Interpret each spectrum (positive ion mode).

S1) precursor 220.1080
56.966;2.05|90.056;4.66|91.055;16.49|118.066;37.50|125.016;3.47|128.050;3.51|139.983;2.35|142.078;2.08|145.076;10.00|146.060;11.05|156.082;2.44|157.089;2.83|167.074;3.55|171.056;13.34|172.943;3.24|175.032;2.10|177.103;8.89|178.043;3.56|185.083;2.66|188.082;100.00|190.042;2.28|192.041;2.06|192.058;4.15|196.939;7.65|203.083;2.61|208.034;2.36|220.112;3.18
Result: Likely formula C11H13N3O2 ([M+H]+, ion C11H14N3O2+). (p = 0.96). Retention 1.3 min.
Fragment ions: 90.056 C3H8NO2+; 91.055 C7H7+; 118.066 C8H8N+; 145.076 C9H9N2+; 146.060 C9H8NO+; 171.056 C10H7N2O+; 177.103 C10H13N2O+; 188.082 C10H10N3O+; 220.112 precursor

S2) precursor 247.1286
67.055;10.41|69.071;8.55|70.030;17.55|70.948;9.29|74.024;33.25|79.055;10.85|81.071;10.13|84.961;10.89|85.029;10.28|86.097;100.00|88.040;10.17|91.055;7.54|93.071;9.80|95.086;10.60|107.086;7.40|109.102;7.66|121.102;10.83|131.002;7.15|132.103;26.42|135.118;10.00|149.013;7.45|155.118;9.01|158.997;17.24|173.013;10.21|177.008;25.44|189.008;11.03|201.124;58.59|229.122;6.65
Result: Likely formula C10H18N2O5 ([M+H]+, ion C10H19N2O5+). (p = 0.99). Retention 1.3 min.
Fragment ions: 67.055 C5H7+; 69.071 C5H9+; 70.030 C3H4NO+; 74.024 C2H4NO2+; 79.055 C6H7+; 81.071 C6H9+; 85.029 C4H5O2+; 86.097 C5H12N+; 88.040 C3H6NO2+; 91.055 C7H7+; 93.071 C7H9+; 95.086 C7H11+; 107.086 C8H11+; 109.102 C8H13+; 121.102 C9H13+; 132.103 C6H14NO2+; 155.118 C8H15N2O+; 201.124 C9H17N2O3+
Possible structures for C10H18N2O5 [M+H]+ (probability): Asp-Ile, CCC(C)C(NC(=O)C(N)CC(=O)O)C(=O)O, p=10%; beta-Aspartylleucine, CC(C)CC(NC(=O)CC(N)C(=O)O)C(=O)O, p=6%; Leu-Asp, CC(C)CC(N)C(=O)NC(CC(=O)O)C(=O)O, p=5%; beta-Asp-Ile, CCC(C)C(NC(=O)CC(N)C(=O)O)C(=O)O, p=4%; aspartylleucine, CC(C)CC(NC(=O)C(N)CC(=O)O)C(=O)O, p=3%; something else, p=72%

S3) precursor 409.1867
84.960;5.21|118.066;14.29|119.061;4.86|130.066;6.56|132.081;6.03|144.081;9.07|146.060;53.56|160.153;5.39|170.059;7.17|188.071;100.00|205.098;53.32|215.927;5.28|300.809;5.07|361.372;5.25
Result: Composition C22H25N4O4+; not identified further. Likely class: Indoles and derivatives. (p = 0.99). Retention 1.4 min.
Fragment ions: 118.066 C8H8N+; 119.061 C7H7N2+; 130.066 C9H8N+; 132.081 C9H10N+; 144.081 C10H10N+; 146.060 C9H8NO+; 188.071 C11H10NO2+; 205.098 C11H13N2O2+

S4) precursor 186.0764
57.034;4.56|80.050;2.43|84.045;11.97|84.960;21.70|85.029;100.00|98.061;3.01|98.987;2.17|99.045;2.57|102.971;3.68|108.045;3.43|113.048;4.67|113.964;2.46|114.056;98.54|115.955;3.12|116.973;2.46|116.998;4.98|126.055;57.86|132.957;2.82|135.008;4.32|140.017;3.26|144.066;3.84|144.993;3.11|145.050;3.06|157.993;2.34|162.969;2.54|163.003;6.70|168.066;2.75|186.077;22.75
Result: Composition C8H12NO4+; not identified further. (p = 0.97). Retention 1.5 min.
Fragment ions: 57.034 C3H5O+; 84.045 C4H6NO+; 85.029 C4H5O2+; 114.056 C5H8NO2+; 126.055 C6H8NO2+; 186.077 precursor

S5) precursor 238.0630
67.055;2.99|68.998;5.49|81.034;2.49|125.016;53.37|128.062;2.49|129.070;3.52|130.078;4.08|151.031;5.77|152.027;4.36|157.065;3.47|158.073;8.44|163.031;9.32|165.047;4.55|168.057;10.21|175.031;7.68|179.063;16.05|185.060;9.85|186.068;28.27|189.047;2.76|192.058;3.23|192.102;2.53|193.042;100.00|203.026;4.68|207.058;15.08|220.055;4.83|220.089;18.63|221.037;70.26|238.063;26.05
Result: Composition C12H13ClNO2+; not identified further. (p = 0.95). Retention 1.5 min.
Fragment ions: 68.998 C3HO2+; 125.016 C7H6Cl+; 151.031 C9H8Cl+; 152.027 C8H7ClN+; 163.031 C10H8Cl+; 165.047 C10H10Cl+; 168.057 C12H8O+•; 175.031 C11H8Cl+; 179.063 C11H12Cl+; 186.068 C12H10O2+•; 193.042 C11H10ClO+; 203.026 C12H8ClO+; 221.037 C12H10ClO2+; 238.063 precursor

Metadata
Sample origin: Mus musculus
Instrument: Q Exactive Plus
Latitude and longitude as deposited: 35.19 N, 97.44 W
Treatment: uninfected control
Method: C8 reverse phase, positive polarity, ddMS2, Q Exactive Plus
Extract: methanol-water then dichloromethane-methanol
Health: healthy
Material: plasma
Project: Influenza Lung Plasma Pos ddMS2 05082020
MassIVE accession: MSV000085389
